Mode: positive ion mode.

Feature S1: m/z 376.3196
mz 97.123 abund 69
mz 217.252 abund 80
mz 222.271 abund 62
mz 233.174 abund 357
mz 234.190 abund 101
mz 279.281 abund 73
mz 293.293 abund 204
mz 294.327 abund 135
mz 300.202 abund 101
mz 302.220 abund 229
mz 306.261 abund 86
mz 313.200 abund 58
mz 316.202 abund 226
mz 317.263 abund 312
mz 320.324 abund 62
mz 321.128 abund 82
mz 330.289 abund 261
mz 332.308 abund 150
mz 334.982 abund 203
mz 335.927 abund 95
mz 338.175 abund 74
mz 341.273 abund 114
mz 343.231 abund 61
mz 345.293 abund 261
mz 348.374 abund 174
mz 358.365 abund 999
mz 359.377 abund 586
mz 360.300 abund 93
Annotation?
No annotation. It comes off at 20.4 min.

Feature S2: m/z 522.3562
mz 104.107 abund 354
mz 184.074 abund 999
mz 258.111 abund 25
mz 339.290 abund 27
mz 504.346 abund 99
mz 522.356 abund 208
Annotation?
LPC 18:1, C26H52NO7P, [M+H]+; lysophosphatidylcholine by its class-specific fragments. It comes off at 20.1 min.
Assigned peaks: 104.107 = C5H14NO+; 184.074 = C5H15NO4P+; 504.346 = C26H51NO6P+ (H2O lost); 522.356 = C26H53NO7P+ precursor

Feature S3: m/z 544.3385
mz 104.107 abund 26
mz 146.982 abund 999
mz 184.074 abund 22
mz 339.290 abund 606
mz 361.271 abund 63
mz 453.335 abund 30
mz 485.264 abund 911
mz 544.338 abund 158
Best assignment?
Likely formula C26H52NO7P ([M+Na]+, ion C26H52NNaO7P+). Class: Glycerophospholipids. Confidence 0.99. It comes off at 19.4 min.
Assigned peaks: 146.982 = C2H5NaO4P+; 339.290 = C21H39O3+; 361.271 = C21H38NaO3+; 485.264 = C23H43NaO7P+ (C3H9N lost); 544.338 = C26H52NNaO7P+ precursor

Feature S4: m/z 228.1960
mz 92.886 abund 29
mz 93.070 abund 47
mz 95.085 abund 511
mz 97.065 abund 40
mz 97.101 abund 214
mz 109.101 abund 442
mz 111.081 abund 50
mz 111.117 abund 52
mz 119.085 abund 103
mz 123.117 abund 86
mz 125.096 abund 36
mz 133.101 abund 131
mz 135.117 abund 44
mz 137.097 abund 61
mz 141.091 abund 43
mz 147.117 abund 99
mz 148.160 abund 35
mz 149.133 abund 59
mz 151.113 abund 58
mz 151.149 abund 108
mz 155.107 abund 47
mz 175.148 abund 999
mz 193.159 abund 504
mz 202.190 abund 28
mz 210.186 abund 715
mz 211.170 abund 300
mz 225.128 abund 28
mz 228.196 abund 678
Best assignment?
Ion formula C13H26NO2+; adduct and structure open. Class: Fatty Acyls. Confidence 1.00. It comes off at 20.6 min.
Assigned peaks: 93.070 = C7H9+; 95.085 = C7H11+; 97.065 = C6H9O+; 97.101 = C7H13+; 109.101 = C8H13+; 111.081 = C7H11O+; 111.117 = C8H15+; 119.085 = C9H11+; 123.117 = C9H15+; 133.101 = C10H13+ (C3H13NO2 lost); 135.117 = C10H15+ (C3H11NO2 lost); 141.091 = C8H13O2+ (C5H13N lost); 147.117 = C11H15+ (C2H11NO2 lost); 149.133 = C11H17+ (C2H9NO2 lost); 151.113 = C10H15O+ (C3H11NO lost); 151.149 = C11H19+ (C2H7NO2 lost); 155.107 = C9H15O2+ (C4H11N lost); 175.148 = C13H19+ (2 H2O + NH3 lost); 193.159 = C13H21O+ (H2O + NH3 lost); 210.186 = C13H24NO+ (H2O lost); 211.170 = C13H23O2+ (NH3 lost); 228.196 = C13H26NO2+ precursor

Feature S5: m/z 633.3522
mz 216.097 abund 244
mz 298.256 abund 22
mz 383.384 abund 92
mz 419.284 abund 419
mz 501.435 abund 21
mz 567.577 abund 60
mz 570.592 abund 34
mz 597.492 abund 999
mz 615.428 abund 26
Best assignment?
Not annotated. It comes off at 19.6 min.

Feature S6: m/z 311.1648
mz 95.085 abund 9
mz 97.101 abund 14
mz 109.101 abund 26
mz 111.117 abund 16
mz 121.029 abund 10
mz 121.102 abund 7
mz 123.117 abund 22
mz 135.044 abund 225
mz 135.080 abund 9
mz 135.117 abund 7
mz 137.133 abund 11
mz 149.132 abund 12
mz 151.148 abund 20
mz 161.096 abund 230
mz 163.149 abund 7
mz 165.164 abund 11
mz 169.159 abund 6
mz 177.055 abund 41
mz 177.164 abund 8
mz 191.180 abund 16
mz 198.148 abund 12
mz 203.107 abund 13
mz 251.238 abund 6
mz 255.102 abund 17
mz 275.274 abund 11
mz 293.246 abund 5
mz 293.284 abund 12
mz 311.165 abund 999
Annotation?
Level 3: C20H22O3 | [M+H]+ | Avobenzone or isomer | c1(C(=O)CC(=O)c2ccc(C(C)(C)C)cc2)ccc(OC)cc1. Belongs to Phenylpropanoids and polyketides > Linear 1,3-diarylpropanoids. It comes off at 20.5 min.
Assigned peaks: 95.085 = C7H11+; 97.101 = C7H13+; 109.101 = C8H13+; 111.117 = C8H15+; 121.102 = C9H13+; 123.117 = C9H15+; 135.044 = C8H7O2+; 135.117 = C10H15+; 137.133 = C10H17+; 149.132 = C11H17+; 161.096 = C11H13O+; 177.055 = C10H9O3+; 203.107 = C13H15O2+; 255.102 = C16H15O3+ (C4H8 lost); 311.165 = C20H23O3+ precursor

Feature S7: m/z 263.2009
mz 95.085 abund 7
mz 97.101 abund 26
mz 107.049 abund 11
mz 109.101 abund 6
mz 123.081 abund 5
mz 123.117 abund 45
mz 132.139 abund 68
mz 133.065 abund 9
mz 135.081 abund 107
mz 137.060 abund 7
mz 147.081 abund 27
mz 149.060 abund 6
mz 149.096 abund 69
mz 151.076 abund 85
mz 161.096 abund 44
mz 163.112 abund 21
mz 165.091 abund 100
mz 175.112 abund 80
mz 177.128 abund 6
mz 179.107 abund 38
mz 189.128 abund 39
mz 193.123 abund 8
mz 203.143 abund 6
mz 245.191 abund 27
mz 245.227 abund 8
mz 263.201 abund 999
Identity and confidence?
Ion formula C17H27O2+; adduct and structure open. Confidence 0.99. It comes off at 19.7 min.
Assigned peaks: 95.085 = C7H11+; 97.101 = C7H13+; 107.049 = C7H7O+; 109.101 = C8H13+; 123.081 = C8H11O+; 123.117 = C9H15+; 133.065 = C9H9O+; 135.081 = C9H11O+; 137.060 = C8H9O2+; 147.081 = C10H11O+; 149.060 = C9H9O2+; 149.096 = C10H13O+; 151.076 = C9H11O2+; 161.096 = C11H13O+; 163.112 = C11H15O+; 165.091 = C10H13O2+ (C7H14 lost); 175.112 = C12H15O+ (C5H12O lost); 177.128 = C12H17O+ (C5H10O lost); 179.107 = C11H15O2+ (C6H12 lost); 189.128 = C13H17O+ (C4H10O lost); 193.123 = C12H17O2+ (C5H10 lost); 203.143 = C14H19O+ (C3H8O lost); 245.191 = C17H25O+ (H2O lost); 263.201 = C17H27O2+ precursor

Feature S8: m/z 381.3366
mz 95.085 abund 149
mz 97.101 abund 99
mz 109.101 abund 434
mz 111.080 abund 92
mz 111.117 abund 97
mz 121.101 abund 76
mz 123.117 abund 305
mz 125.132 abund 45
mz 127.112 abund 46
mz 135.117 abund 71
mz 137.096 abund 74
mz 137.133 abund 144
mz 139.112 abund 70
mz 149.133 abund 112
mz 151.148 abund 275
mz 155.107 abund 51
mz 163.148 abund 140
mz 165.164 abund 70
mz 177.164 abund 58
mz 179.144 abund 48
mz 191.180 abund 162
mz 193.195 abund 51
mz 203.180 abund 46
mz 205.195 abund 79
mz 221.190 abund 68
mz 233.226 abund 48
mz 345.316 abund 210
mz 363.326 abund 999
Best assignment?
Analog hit: FA 22:1 | [M+H]+ | delta +42.0106 | +C2H2O. 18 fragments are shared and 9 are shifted. Likely C24H44O3, observed as [M+H]+. The formula is firmer than the structure. It comes off at 20.3 min.
Assigned peaks: 95.085 = C7H11+; 97.101 = C7H13+; 109.101 = C8H13+; 111.080 = C7H11O+; 111.117 = C8H15+; 121.101 = C9H13+; 123.117 = C9H15+; 125.132 = C9H17+; 127.112 = C8H15O+; 135.117 = C10H15+; 137.096 = C9H13O+; 137.133 = C10H17+; 139.112 = C9H15O+; 149.133 = C11H17+; 151.148 = C11H19+; 155.107 = C9H15O2+; 163.148 = C12H19+; 165.164 = C12H21+; 177.164 = C13H21+; 179.144 = C12H19O+; 191.180 = C14H23+; 205.195 = C15H25+; 221.190 = C15H25O+; 233.226 = C17H29+; 345.316 = C24H41O+ (2 H2O lost); 363.326 = C24H43O2+ (H2O lost)

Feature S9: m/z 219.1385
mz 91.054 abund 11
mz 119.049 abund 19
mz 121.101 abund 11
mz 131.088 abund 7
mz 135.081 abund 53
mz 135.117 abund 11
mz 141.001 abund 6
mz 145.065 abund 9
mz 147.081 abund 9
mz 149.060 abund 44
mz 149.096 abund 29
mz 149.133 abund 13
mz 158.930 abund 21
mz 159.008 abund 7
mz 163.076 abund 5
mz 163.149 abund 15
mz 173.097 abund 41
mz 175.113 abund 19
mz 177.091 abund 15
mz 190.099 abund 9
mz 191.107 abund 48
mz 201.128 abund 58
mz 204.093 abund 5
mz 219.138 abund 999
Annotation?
Ion formula C14H19O2+; adduct and structure open. Confidence 1.00. It comes off at 16.9 min.
Assigned peaks: 91.054 = C7H7+; 119.049 = C8H7O+; 121.101 = C9H13+ (C5H6O2 lost); 135.081 = C9H11O+ (C5H8O lost); 135.117 = C10H15+ (C4H4O2 lost); 145.065 = C10H9O+ (C4H10O lost); 147.081 = C10H11O+ (C4H8O lost); 149.060 = C9H9O2+ (C5H10 lost); 149.096 = C10H13O+ (C4H6O lost); 149.133 = C11H17+ (C3H2O2 lost); 163.076 = C10H11O2+ (C4H8 lost); 163.149 = C12H19+ (C2O2 lost); 173.097 = C12H13O+ (C2H6O lost); 175.113 = C12H15O+ (C2H4O lost); 177.091 = C11H13O2+ (C3H6 lost); 190.099 = C12H14O2+•; 191.107 = C12H15O2+ (C2H4 lost); 201.128 = C14H17O+ (H2O lost); 219.138 = C14H19O2+ precursor

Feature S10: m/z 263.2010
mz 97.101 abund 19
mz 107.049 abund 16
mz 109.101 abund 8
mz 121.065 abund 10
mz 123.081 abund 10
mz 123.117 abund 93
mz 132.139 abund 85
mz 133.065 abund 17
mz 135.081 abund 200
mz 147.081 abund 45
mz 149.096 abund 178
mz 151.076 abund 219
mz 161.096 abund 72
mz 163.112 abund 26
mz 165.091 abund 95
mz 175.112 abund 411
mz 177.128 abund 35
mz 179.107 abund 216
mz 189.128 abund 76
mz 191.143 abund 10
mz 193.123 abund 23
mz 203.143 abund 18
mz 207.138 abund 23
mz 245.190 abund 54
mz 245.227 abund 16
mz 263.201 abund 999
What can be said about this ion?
Ion formula C17H27O2+; adduct and structure open. Confidence 0.99. It comes off at 18.6 min.
Assigned peaks: 97.101 = C7H13+; 123.117 = C9H15+; 133.065 = C9H9O+; 135.081 = C9H11O+; 147.081 = C10H11O+; 149.096 = C10H13O+; 151.076 = C9H11O2+; 161.096 = C11H13O+; 163.112 = C11H15O+; 165.091 = C10H13O2+ (C7H14 lost); 175.112 = C12H15O+ (C5H12O lost); 177.128 = C12H17O+ (C5H10O lost); 179.107 = C11H15O2+ (C6H12 lost); 189.128 = C13H17O+ (C4H10O lost); 193.123 = C12H17O2+ (C5H10 lost); 203.143 = C14H19O+ (C3H8O lost); 207.138 = C13H19O2+ (C4H8 lost); 245.190 = C17H25O+ (H2O lost); 263.201 = C17H27O2+ precursor

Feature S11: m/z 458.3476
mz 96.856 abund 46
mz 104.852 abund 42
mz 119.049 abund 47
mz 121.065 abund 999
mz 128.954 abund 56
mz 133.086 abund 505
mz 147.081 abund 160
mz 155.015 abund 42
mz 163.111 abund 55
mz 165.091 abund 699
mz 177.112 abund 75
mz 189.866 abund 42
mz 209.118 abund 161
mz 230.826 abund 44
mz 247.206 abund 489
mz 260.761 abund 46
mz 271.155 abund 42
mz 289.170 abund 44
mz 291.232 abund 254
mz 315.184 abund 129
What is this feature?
Likely formula C25H44O6 ([M+NH4]+, ion C25H48NO6+). Class: Benzene and substituted derivatives. Confidence 0.97. It comes off at 16.8 min.
Assigned peaks: 119.049 = C8H7O+; 121.065 = C8H9O+; 147.081 = C10H11O+; 163.111 = C11H15O+; 165.091 = C10H13O2+; 209.118 = C12H17O3+; 247.206 = C17H27O+; 271.155 = C14H23O5+
Ranked candidates for C25H44O6 [M+NH4]+: CCCCCCC(C)(C)c1ccc(OCCOCCOCCOCCOCCO)cc1 43%; CCCCCCCCCc1ccc(OCCOCCOCCOCCOCCO)cc1 11%; CCCCCC(C)(CC)c1ccc(OCCOCCOCCOCCOCCO)cc1 4%; CCC(C)CCC(CC)c1ccc(OCCOCCOCCOCCOCCO)cc1 4%; something else 38%

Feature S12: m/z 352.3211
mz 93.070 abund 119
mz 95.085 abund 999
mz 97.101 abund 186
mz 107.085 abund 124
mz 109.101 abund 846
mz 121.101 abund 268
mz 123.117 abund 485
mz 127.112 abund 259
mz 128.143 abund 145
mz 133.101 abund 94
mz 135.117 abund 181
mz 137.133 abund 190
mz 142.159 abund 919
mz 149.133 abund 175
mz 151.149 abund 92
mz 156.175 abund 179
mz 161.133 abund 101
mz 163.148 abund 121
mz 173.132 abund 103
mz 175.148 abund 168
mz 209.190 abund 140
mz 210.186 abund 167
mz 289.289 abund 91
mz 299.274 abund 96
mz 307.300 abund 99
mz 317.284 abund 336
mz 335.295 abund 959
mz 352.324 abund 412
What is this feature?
Ion formula C22H42NO2+; adduct and structure open. Confidence 0.95. It comes off at 20.5 min.
Assigned peaks: 93.070 = C7H9+; 95.085 = C7H11+; 97.101 = C7H13+; 107.085 = C8H11+; 109.101 = C8H13+; 121.101 = C9H13+; 123.117 = C9H15+; 127.112 = C8H15O+; 128.143 = C8H18N+; 133.101 = C10H13+; 135.117 = C10H15+; 137.133 = C10H17+; 142.159 = C9H20N+; 149.133 = C11H17+; 151.149 = C11H19+; 156.175 = C10H22N+; 161.133 = C12H17+; 163.148 = C12H19+; 173.132 = C13H17+; 175.148 = C13H19+; 209.190 = C14H25O+; 210.186 = C13H24NO+; 289.289 = C21H37+ (CH5NO2 lost); 299.274 = C22H35+ (2 H2O + NH3 lost); 307.300 = C21H39O+ (CH3NO lost); 317.284 = C22H37O+ (H2O + NH3 lost); 335.295 = C22H39O2+ (NH3 lost); 352.324 = C22H42NO2+ precursor

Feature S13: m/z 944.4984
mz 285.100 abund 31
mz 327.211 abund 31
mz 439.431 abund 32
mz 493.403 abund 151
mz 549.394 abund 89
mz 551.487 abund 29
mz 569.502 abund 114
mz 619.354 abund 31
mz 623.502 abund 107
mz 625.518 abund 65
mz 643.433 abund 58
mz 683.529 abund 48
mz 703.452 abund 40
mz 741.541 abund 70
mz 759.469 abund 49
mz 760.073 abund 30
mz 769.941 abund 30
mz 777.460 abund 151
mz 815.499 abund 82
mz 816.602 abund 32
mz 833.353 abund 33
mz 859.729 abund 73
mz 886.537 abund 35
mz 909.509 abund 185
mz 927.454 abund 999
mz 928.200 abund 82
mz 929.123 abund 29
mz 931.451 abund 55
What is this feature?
Not annotated. It comes off at 17.7 min.

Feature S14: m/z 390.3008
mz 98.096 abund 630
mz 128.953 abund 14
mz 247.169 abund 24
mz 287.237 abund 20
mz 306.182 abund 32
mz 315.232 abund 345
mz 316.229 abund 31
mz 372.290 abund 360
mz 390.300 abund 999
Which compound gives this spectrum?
Likely formula C24H39NO3 ([M+H]+, ion C24H40NO3+). Confidence 0.93. It comes off at 17.8 min.
Assigned peaks: 98.096 = C6H12N+; 315.232 = C21H31O2+ (C3H9NO lost); 316.229 = C20H30NO2+ (C4H10O lost); 372.290 = C24H38NO2+ (H2O lost); 390.300 = C24H40NO3+ precursor

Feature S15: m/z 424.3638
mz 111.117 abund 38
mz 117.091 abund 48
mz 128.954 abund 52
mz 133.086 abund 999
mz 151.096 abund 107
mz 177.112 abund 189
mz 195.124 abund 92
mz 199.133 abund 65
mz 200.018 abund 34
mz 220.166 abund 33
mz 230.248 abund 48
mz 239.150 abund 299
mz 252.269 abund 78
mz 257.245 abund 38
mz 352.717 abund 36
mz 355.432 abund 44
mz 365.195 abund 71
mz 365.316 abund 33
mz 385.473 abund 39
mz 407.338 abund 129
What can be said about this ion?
[M+NH4]+ of C22H46O6: Laureth-5, CCCCCCCCCCCCOCCOCCOCCOCCOCCO, or an isomer much like it. Class: Organooxygen compounds. Confidence 0.91. It comes off at 18.7 min.
Assigned peaks: 117.091 = C6H13O2+; 151.096 = C6H15O4+; 195.124 = C8H19O5+; 199.133 = C11H19O3+; 230.248 = C14H32NO+; 239.150 = C10H23O6+; 407.338 = C22H47O6+ (NH3 lost)
Ranked candidates for C22H46O6 [M+NH4]+: Laureth-5, CCCCCCCCCCCCOCCOCCOCCOCCOCCO 43%; something else 57%

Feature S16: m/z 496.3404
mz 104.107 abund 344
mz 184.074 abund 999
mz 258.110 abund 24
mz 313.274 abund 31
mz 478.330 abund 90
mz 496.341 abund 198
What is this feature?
Fragments are those of a lysophosphatidylcholine. Mass fits LPC 16:0, C24H50NO7P, as [M+H]+. It comes off at 19.1 min.
Assigned peaks: 104.107 = C5H14NO+; 184.074 = C5H15NO4P+; 478.330 = C24H49NO6P+ (H2O lost); 496.341 = C24H51NO7P+ precursor

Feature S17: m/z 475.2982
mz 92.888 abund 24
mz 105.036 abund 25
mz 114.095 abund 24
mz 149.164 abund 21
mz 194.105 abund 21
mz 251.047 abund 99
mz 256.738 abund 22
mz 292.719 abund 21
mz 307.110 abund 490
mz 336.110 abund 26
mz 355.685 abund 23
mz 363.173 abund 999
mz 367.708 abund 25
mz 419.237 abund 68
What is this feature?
Likely formula C28H43O4P ([M+H]+, ion C28H44O4P+). Class: Organic phosphoric acids and derivatives. Confidence 0.98. It comes off at 18.0 min.
Assigned peaks: 251.047 = C12H12O4P+; 307.110 = C16H20O4P+; 363.173 = C20H28O4P+; 419.237 = C24H36O4P+ (C4H8 lost)
Ranked candidates for C28H43O4P [M+H]+: bis(2,4-ditert-butylphenyl) hydrogen phosphate, CC(C)(C)c1ccc(OP(=O)(O)Oc2ccc(C(C)(C)C)cc2C(C)(C)C)c(C(C)(C)C)c1 35%; something else 65%

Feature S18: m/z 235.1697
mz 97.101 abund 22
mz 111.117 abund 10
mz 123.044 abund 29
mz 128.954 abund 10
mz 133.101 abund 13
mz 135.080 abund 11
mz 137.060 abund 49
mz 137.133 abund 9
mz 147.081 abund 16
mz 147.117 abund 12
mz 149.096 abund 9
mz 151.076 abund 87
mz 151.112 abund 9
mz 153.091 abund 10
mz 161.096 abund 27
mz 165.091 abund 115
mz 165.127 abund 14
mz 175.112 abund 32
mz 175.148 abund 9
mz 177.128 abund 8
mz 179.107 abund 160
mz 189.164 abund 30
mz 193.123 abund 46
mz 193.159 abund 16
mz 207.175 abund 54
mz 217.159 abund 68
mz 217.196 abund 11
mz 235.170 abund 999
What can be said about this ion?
Likely formula C15H22O2 ([M+H]+, ion C15H23O2+). Confidence 0.93. It comes off at 18.5 min.
Assigned peaks: 97.101 = C7H13+; 111.117 = C8H15+; 123.044 = C7H7O2+; 133.101 = C10H13+; 135.080 = C9H11O+; 137.060 = C8H9O2+ (C7H14 lost); 137.133 = C10H17+ (C5H6O2 lost); 147.081 = C10H11O+ (C5H12O lost); 147.117 = C11H15+ (C4H8O2 lost); 149.096 = C10H13O+ (C5H10O lost); 151.076 = C9H11O2+ (C6H12 lost); 151.112 = C10H15O+ (C5H8O lost); 153.091 = C9H13O2+ (C6H10 lost); 161.096 = C11H13O+ (C4H10O lost); 165.091 = C10H13O2+ (C5H10 lost); 165.127 = C11H17O+ (C4H6O lost); 175.112 = C12H15O+ (C3H8O lost); 175.148 = C13H19+ (C2H4O2 lost); 177.128 = C12H17O+ (C3H6O lost); 179.107 = C11H15O2+ (C4H8 lost); 189.164 = C14H21+ (CH2O2 lost); 193.123 = C12H17O2+ (C3H6 lost); 193.159 = C13H21O+ (C2H2O lost); 207.175 = C14H23O+ (CO lost); 217.159 = C15H21O+ (H2O lost); 235.170 = C15H23O2+ precursor

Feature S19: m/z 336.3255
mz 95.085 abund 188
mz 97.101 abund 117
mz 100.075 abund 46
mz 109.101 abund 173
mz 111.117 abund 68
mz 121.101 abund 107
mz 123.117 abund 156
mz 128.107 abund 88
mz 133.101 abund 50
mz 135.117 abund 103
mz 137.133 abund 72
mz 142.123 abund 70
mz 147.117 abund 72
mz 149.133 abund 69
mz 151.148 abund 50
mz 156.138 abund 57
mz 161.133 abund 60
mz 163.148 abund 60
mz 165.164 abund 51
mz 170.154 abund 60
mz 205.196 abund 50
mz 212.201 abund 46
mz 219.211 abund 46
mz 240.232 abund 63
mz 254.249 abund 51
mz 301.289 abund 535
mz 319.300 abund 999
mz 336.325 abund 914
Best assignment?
Ion formula C22H42NO+; adduct and structure open. Confidence 0.99. It comes off at 19.6 min.
Assigned peaks: 95.085 = C7H11+; 97.101 = C7H13+; 100.075 = C5H10NO+; 109.101 = C8H13+; 111.117 = C8H15+; 121.101 = C9H13+; 123.117 = C9H15+; 128.107 = C7H14NO+; 133.101 = C10H13+; 135.117 = C10H15+; 137.133 = C10H17+; 142.123 = C8H16NO+; 147.117 = C11H15+; 149.133 = C11H17+; 151.148 = C11H19+; 156.138 = C9H18NO+; 161.133 = C12H17+; 163.148 = C12H19+; 165.164 = C12H21+; 170.154 = C10H20NO+; 205.196 = C15H25+; 212.201 = C13H26NO+; 219.211 = C16H27+; 240.232 = C15H30NO+ (C7H12 lost); 301.289 = C22H37+ (H2O + NH3 lost); 319.300 = C22H39O+ (NH3 lost); 336.325 = C22H42NO+ precursor

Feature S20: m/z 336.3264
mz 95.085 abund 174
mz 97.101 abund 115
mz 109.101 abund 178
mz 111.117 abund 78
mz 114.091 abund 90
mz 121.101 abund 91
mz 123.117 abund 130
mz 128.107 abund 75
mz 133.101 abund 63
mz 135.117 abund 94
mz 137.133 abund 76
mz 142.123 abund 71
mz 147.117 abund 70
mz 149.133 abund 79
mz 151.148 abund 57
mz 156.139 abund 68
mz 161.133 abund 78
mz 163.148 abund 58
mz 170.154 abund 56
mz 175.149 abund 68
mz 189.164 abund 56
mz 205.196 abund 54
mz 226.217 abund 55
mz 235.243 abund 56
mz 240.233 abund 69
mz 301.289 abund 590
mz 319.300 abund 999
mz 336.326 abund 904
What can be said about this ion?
Ion formula C22H42NO+; adduct and structure open. Confidence 0.99. It comes off at 20.6 min.
Assigned peaks: 95.085 = C7H11+; 97.101 = C7H13+; 109.101 = C8H13+; 111.117 = C8H15+; 114.091 = C6H12NO+; 121.101 = C9H13+; 123.117 = C9H15+; 128.107 = C7H14NO+; 133.101 = C10H13+; 135.117 = C10H15+; 137.133 = C10H17+; 142.123 = C8H16NO+; 147.117 = C11H15+; 149.133 = C11H17+; 151.148 = C11H19+; 156.139 = C9H18NO+; 161.133 = C12H17+; 163.148 = C12H19+; 170.154 = C10H20NO+; 175.149 = C13H19+; 205.196 = C15H25+; 226.217 = C14H28NO+; 235.243 = C17H31+; 240.233 = C15H30NO+ (C7H12 lost); 301.289 = C22H37+ (H2O + NH3 lost); 319.300 = C22H39O+ (NH3 lost); 336.326 = C22H42NO+ precursor

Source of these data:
Source: Homo sapiens
Acquired on: LTQ Orbitrap Velos
Preparation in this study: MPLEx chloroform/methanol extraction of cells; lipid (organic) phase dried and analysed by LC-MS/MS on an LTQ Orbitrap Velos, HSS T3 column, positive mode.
Material: primary lung fibroblasts
Time: 48 h
Treatment: icMERS-CoV infection
Method: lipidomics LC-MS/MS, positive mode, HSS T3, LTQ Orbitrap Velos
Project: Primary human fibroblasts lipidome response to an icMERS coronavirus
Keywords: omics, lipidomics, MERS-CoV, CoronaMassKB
